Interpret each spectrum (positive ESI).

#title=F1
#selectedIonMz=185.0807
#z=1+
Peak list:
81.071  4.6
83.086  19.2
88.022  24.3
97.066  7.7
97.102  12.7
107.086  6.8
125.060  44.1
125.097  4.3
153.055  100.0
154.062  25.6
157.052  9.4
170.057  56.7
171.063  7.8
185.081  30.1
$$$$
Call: Likely formula C9H12O4 ([M+H]+, ion C9H13O4+). tR 3 s.

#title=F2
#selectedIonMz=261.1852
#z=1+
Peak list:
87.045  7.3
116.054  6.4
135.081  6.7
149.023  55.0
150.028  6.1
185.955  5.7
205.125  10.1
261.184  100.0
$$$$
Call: Unassigned. tR 5 s.

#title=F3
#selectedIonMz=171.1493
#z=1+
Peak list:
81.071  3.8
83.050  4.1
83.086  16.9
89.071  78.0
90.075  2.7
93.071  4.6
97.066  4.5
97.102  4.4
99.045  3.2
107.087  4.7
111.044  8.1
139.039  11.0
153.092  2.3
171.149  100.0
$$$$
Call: Likely formula C9H18N2O ([M+H]+, ion C9H19N2O+). tR 3 s.
Candidates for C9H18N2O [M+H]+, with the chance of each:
- 3-Cyclohexyl-1,1-dimethylurea, CN(C)C(=O)NC1CCCCC1, p=0.25
- 1-Cyclohexyl-3-ethylurea, CCNC(=O)NC1CCCCC1, p=0.05
- not listed, p=0.70

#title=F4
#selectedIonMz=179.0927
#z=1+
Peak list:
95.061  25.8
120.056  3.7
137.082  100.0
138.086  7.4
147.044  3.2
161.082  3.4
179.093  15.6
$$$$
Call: The ion is C8H11N4O+. tR 3 s.

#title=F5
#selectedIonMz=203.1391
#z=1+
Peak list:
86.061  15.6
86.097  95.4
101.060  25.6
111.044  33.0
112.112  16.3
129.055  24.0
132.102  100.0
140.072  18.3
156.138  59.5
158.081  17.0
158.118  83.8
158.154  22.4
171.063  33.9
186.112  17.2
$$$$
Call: The ion is C9H19N2O3+. tR 32 s.

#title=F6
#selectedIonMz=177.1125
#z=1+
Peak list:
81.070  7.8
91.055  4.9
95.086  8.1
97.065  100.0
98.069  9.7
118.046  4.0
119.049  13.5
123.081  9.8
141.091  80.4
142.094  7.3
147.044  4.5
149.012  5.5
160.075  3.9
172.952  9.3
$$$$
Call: Likely formula C8H16O4 ([M+H]+, ion C8H17O4+). tR 47 s.
Candidates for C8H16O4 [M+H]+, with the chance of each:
- CC(O)C1(O)CCC(O)OC1C (in silico), p=0.18
- 2,3-Dihydropyrenophorolic acid, CC(O)CCC(O)CCC(=O)O, p=0.04
- not listed, p=0.78

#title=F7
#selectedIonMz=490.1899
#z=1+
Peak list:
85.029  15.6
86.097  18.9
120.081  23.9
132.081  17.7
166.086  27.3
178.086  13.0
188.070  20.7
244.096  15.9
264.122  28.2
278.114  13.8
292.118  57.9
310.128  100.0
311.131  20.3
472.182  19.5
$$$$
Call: Likely formula C21H31NO12 ([M+H]+, ion C21H32NO12+). tR 45 s.
Candidates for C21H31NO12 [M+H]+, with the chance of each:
- O=C(O)C(Cc1ccccc1)NCC1(O)OCC(O)C(OC2OC(CO)C(O)C(O)C2O)C1O, p=0.24
- O=C(O)C(Cc1ccccc1)NCC1(O)OC(CO)C(OC2OC(CO)C(O)C(O)C2O)C1O (in silico), p=0.06
- not listed, p=0.70

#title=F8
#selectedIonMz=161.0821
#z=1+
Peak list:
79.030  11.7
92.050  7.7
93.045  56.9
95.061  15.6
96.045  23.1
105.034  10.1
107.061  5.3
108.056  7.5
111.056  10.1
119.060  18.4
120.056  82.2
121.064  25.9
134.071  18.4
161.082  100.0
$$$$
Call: The ion is C8H9N4+. tR 10 s.

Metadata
Source given for the study: environmental samples
MS platform: Q-Exactive
Preparation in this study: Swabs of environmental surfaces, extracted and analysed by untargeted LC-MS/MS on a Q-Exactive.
Material: environmental swab
Setting: human habitat
Title: MS Human Habitat Group 2
